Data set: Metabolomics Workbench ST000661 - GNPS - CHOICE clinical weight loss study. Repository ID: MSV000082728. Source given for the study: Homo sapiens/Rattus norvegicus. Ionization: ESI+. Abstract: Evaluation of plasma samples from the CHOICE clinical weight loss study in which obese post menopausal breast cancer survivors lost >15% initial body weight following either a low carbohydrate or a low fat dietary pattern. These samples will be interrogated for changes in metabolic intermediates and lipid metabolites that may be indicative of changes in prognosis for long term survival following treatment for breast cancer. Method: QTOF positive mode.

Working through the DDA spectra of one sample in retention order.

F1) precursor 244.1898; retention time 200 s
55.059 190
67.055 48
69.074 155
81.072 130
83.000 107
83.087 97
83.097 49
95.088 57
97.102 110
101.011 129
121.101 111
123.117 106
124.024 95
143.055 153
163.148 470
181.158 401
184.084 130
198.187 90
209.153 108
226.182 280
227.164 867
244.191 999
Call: The ion is C13H26NO3+. This ion alone may not settle the call.

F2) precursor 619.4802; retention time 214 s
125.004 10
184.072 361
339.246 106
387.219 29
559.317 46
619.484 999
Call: [M+H]+ of SM 28:1;O2, C33H67N2O6P (rule-based lipid annotation).

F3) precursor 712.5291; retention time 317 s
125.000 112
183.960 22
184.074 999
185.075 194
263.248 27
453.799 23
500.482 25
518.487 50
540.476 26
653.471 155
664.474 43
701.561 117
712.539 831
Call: Main product ions: 664.474 C38H67NO6P+, 184.074 C5H15NO4P+, 125.000 C2H6O4P+. Level 3: PC O-32:4 | C40H74NO7P | [M+H]+.

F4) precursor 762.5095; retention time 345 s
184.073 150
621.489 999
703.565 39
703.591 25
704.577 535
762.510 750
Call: The ion is C43H73NO8P+. Likely class: Glycerophospholipids.

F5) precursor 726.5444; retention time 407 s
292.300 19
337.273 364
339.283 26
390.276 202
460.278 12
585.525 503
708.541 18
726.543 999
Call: Fragment formulas: 585.525 C39H69O3+, 337.273 C21H37O3+. The ion is C41H77NO7P+. Likely class: Glycerophospholipids.

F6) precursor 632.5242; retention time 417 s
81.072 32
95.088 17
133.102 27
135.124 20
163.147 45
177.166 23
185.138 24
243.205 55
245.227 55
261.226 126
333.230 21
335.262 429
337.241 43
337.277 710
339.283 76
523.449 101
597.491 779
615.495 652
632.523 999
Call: Assigned ions: 597.491 C39H65O4+, 337.277 C21H37O3+, 245.227 C18H29+. The ion is C39H70NO5+. Likely class: Glycerolipids.

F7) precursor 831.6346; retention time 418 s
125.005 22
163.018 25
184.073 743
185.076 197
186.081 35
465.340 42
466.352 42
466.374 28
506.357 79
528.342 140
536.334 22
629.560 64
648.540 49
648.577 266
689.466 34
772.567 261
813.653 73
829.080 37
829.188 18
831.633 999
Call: Main product ions: 772.567 C44H80NNaO6P+, 689.466 C37H67N2NaO6P+, 528.342 C26H52NNaO6P+. The ion is C47H89N2NaO6P+. Likely class: Sphingolipids.

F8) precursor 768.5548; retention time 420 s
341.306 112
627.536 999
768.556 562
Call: Assigned ions: 627.536 C41H71O4+, 341.306 C21H41O3+. The ion is C43H79NO8P+. Likely class: Glycerophospholipids.

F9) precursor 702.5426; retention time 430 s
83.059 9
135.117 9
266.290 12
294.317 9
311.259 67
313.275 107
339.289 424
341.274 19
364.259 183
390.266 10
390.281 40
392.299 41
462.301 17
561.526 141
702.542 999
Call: Assigned ions: 561.526 C37H69O3+, 339.289 C21H39O3+, 313.275 C19H37O3+. The ion is C39H77NO7P+. Likely class: Glycerophospholipids.

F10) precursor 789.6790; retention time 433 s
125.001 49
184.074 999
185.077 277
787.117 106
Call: Main product ions: 184.074 C5H15NO4P+, 125.001 C2H6O4P+. [M+H]+ of SM 40:0;O2, C45H93N2O6P.

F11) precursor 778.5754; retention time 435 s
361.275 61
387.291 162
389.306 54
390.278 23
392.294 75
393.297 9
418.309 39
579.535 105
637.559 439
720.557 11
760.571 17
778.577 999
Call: Main product ions: 637.559 C43H73O3+, 579.535 C37H71O4+, 387.291 C25H39O3+, 361.275 C23H37O3+. Ion C45H81NO7P+, likely [M+H]+ of C45H80NO7P; structure open. Likely class: Glycerophospholipids.

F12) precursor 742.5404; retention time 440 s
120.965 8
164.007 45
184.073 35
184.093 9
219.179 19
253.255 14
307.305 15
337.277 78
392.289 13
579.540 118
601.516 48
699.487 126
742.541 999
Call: Assigned ions: 601.516 C37H70NaO4+, 253.255 C17H33O+. The ion is C39H78NNaO8P+. Likely class: Glycerophospholipids.

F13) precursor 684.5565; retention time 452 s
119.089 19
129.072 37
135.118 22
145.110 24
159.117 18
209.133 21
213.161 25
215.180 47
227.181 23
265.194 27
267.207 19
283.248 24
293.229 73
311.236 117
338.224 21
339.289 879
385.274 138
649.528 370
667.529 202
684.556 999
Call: Fragments: 667.529 C43H71O5+, 385.274 C25H37O3+, 339.289 C21H39O3+, 293.229 C22H29+. Ion C43H74NO5+, likely [M+NH4]+ of C43H70O5; structure open. Likely class: Glycerolipids.

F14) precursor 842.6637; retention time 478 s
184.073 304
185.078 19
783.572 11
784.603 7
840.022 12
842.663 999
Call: Level 3: PC 40:2 | C48H92NO8P | [M+H]+.

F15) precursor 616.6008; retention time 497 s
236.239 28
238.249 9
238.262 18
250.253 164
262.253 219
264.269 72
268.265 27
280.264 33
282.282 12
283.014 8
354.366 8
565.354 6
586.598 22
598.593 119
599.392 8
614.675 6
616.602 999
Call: Fragment formulas: 598.593 C41H76NO+, 264.269 C18H34N+, 262.253 C18H32N+, 250.253 C17H32N+. Level 3: Cer 41:2;O2 | C41H79NO3 | [M+H-H2O]+. Only the total of carbons and double bonds is known.

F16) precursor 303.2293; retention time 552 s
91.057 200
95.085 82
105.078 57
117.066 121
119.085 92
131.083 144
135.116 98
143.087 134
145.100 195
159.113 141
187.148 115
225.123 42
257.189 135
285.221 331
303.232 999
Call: Fragment formulas: 285.221 C18H30NaO+, 257.189 C16H26NaO+, 95.085 C7H11+. The ion is C18H32NaO2+.

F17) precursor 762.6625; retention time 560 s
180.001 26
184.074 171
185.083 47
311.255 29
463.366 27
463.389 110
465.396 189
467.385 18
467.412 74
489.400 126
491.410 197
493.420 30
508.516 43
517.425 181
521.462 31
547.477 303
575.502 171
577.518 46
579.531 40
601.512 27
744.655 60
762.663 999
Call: Main product ions: 491.410 C31H55O4+, 465.396 C29H53O4+. Formula only (level 4): ion C47H88NO6+; adduct uncertain.

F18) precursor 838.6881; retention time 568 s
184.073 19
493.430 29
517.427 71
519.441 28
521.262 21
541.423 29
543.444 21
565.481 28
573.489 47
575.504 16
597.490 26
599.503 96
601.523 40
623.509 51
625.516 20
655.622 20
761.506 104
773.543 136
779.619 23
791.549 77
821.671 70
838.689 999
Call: Assigned ions: 821.671 C53H89O6+, 623.509 C41H67O4+, 599.503 C39H67O4+, 573.489 C37H65O4+, 519.441 C33H59O4+, 517.427 C33H57O4+. Formula only (level 4): ion C53H92NO6+; adduct uncertain.

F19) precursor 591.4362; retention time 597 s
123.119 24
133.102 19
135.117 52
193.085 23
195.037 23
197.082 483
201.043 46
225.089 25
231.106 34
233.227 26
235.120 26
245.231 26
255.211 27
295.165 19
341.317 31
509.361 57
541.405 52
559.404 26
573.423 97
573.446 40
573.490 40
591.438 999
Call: Main product ions: 541.405 C33H53N2O4+, 509.361 C28H49N2O6+, 197.082 C10H13O4+, 135.117 C10H15+. Best formula C34H58N2O6 as [M+H]+; not identified further.

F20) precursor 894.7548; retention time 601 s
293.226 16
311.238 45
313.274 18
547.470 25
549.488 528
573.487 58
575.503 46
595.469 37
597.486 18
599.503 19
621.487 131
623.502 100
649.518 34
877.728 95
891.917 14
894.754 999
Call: Peaks explained: 877.728 C57H97O6+, 623.502 C41H67O4+, 621.487 C41H65O4+, 575.503 C37H67O4+, 573.487 C37H65O4+, 549.488 C35H65O4+. Lipid: TG 54:7 (C57H96O6, [M+NH4]+). Sum composition; the individual chains are not resolved.

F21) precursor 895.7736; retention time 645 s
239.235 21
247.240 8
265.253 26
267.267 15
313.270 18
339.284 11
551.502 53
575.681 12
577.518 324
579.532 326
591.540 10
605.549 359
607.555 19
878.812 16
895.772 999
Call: Ion C56H104NaO6+, likely [M+Na]+ of C56H104O6; structure open. Likely class: Glycerolipids.
